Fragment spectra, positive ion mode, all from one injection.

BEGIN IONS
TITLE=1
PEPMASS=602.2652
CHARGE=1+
116.0708 25 C5H10NO2+
130.0653 13 C9H8N+
167.0817 4
217.1339 100 C13H17N2O+
218.1374 8
243.0801 3
245.1288 53 C14H17N2O2+
246.1324 5
257.0957 5
263.1394 5 C14H19N2O3+
340.1331 43 C15H22N3O4S+
341.1363 4
360.1922 11
459.2065 5 C23H31N4O4S+
END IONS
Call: Ion C29H40N5O7S+, likely [M+H]+ of C29H39N5O7S; structure open. It comes off at 228 s.
Structure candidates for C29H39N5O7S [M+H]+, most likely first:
  CSCCC(NC(=O)C1CCC(=O)N1)C(=O)N1CCCC1C(=O)NC(Cc1ccccc1)C(=O)N1CCCC1C(=O)O (in silico) 22%
  other 78%

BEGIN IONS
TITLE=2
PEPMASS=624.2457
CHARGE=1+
116.0708 3 C5H10NO2+
120.0809 2 C8H10N+
130.0654 5 C9H8N+
285.1219 1
347.0052 4 C11H8N4NaO6S+
365.0160 5 C11H10N4NaO7S+
366.0192 3
380.1262 2
382.1742 4
481.1878 4
509.1834 3
527.1945 26
528.1966 4
624.2476 100 C29H39N5NaO7S+ precursor
END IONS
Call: Ion C29H39N5NaO7S+, likely [M+Na]+ of C29H39N5O7S; structure open. It comes off at 230 s.

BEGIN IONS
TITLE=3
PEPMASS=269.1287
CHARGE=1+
123.0806 2
130.0653 10 C9H8N+
157.0763 100 C10H9N2+
158.0796 4
185.0712 54 C11H9N2O+ loss of C5H8O
186.0745 3
213.0663 2
214.1229 15 C14H16NO+ loss of C2HNO
225.1390 6 C15H17N2+ loss of CO2
241.1339 6 C15H17N2O+ loss of CO
269.1288 82 C16H17N2O2+ precursor
END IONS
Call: Ion C16H17N2O2+, likely [M+H]+ of C16H16N2O2; structure open. It comes off at 242 s.
Structure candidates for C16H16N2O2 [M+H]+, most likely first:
  CC(C)CC1=NC(=Cc2c[nH]c3ccccc23)C(=O)O1 (in silico) 13%
  CC(C)(C)C1=NC(=Cc2c[nH]c3ccccc23)C(=O)O1 (in silico) 6%
  other 81%

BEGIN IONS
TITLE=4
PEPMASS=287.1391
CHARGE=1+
130.0653 3
132.0809 3
157.0763 48 C10H9N2+
158.0794 3
159.0919 100 C10H11N2+
160.0759 1
160.0951 5
185.0711 34 C11H9N2O+
186.0745 2
203.0817 2
243.1494 26 C15H19N2O+ loss of CO2
244.1530 2
269.1286 5 C16H17N2O2+ loss of H2O
END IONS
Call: Ion C16H19N2O3+, likely [M+H]+ of C16H18N2O3; structure open. It comes off at 246 s.

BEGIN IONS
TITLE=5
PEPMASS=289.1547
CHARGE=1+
130.0653 4 C9H8N+ indolylmethyl (quinolinium)
132.0809 1 C9H10N+ (piece *Cc1c[nH]c2ccccc12)
146.0602 5 C9H8NO+
159.0919 27 C10H11N2+ tryptophan immonium
160.0951 2
170.0602 1 C11H8NO+
187.0868 4 C11H11N2O+
188.0708 100 C11H10NO2+ (piece *C(Cc1c[nH]c2ccccc12)C(=O)O)
189.0741 7
205.0974 40 C11H13N2O2+ (piece *NC(Cc1c[nH]c2ccccc12)C(=O)O)
206.1009 3
243.1494 9 C15H19N2O+ loss of CH2O2
END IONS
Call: Putatively Trp-C5:0 (C16H20N2O3, [M+H]+): CCCCC(=O)NC(Cc1c[nH]c2ccccc12)C(=O)O No standard was run, so an isomer is possible. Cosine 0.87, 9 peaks. It comes off at 266 s.

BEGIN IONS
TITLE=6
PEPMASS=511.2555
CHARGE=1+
130.0652 3
183.1497 1
195.1385 2
227.1183 30 C14H15N2O+
228.1217 2
229.1551 14 C11H21N2O3+
255.1132 100 C15H15N2O2+
256.1168 8
283.1081 34 C16H15N2O3+
284.1115 2
380.1610 2
END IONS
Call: Ion C27H35N4O6+, likely [M+H]+ of C27H34N4O6; structure open. It comes off at 267 s.

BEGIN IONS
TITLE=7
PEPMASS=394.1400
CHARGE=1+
121.0286 11 C7H5O2+
130.0654 13 C9H8N+
144.0810 7 C10H10N+
162.0552 11 C9H8NO2+
178.0502 9 C9H8NO3+
183.0920 6 C12H11N2+
188.0709 13 C11H10NO2+
207.0768 5 C10H11N2O3+
211.0870 40 C13H11N2O+
217.0974 4 C12H13N2O2+
229.0976 7 C13H13N2O2+
265.0825 8 C12H13N2O5+
348.1348 11 C20H18N3O3+ loss of CH2O2
394.1405 100 C21H20N3O5+ precursor
END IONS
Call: Ion C21H20N3O5+, likely [M+H]+ of C21H19N3O5; structure open. Likely class: Carboxylic acids and derivatives. It comes off at 328 s.

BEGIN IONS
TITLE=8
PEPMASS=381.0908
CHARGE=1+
105.0336 5 C7H5O+
130.0654 5 C9H8N+
172.0760 6 C11H10NO+
218.0275 29 C11H8NO2S+
231.1242 4
236.0382 5 C11H10NO3S+
246.0224 64 C12H8NO3S+
247.0257 4
264.0329 42 C12H10NO4S+
265.0262 8
338.0726 100 C18H14N2O3S+•
339.0801 47 C18H15N2O3S+ loss of C2H2O
340.0849 5
381.0911 69 C20H17N2O4S+ precursor
END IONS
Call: Ion C20H17N2O4S+, likely [M+H]+ of C20H16N2O4S; structure open. It comes off at 329 s.

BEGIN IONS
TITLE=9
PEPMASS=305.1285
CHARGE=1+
130.0653 100 C9H8N+
131.0686 4
142.0653 2
160.0759 15 C10H10NO+
188.0708 92 C11H10NO2+
189.0742 5
END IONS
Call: Ion C19H17N2O2+, likely [M+H]+ of C19H16N2O2; structure open. Likely class: Indoles and derivatives. It comes off at 334 s.
Structure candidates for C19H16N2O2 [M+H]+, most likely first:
  O=C(Cc1c[nH]c2ccccc12)OCc1c[nH]c2ccccc12 (in silico) 17%
  2-(Indol-3-ylmethyl)indol-3-ylacetic acid, O=C(O)Cc1c(Cc2c[nH]c3ccccc23)[nH]c2ccccc12 11%
  other 72%

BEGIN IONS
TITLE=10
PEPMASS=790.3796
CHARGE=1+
105.0700 100 C8H9+
106.0734 4
111.0442 1
119.0493 3
121.0650 30 C8H9O+
122.0683 1
127.0391 1
129.0547 4 C6H9O3+
147.0654 9 C6H11O4+
267.1230 11 C14H19O5+
281.1022 2
369.1698 1
387.1808 15 C22H27O6+
388.1843 2
END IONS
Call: Ion C44H56NO12+, likely [2M+NH4]+ of C22H26O6; structure open. Another ion of the same compound would help confirm this. It comes off at 350 s.

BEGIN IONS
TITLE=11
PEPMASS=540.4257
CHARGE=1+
102.0915 3
123.0418 1
123.0806 1
123.1170 22 C9H15+
241.1441 1
283.2636 11 C18H35O2+
284.2670 1
300.2903 3
340.3217 100 C21H42NO2+
341.3250 12
366.3374 4 C23H44NO2+
540.4266 37 C31H58NO6+ precursor
END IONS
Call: Ion formula C31H58NO6+; adduct and structure open. It comes off at 455 s.

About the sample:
Organism or sample type: Streptomyces sp.
MS platform: Q Exactive
Run details: extract: methanol; material: culture extract; time: 14 days; medium: ISP-2 agar; method: C18 reversed phase, positive mode DDA, Q Exactive
Title: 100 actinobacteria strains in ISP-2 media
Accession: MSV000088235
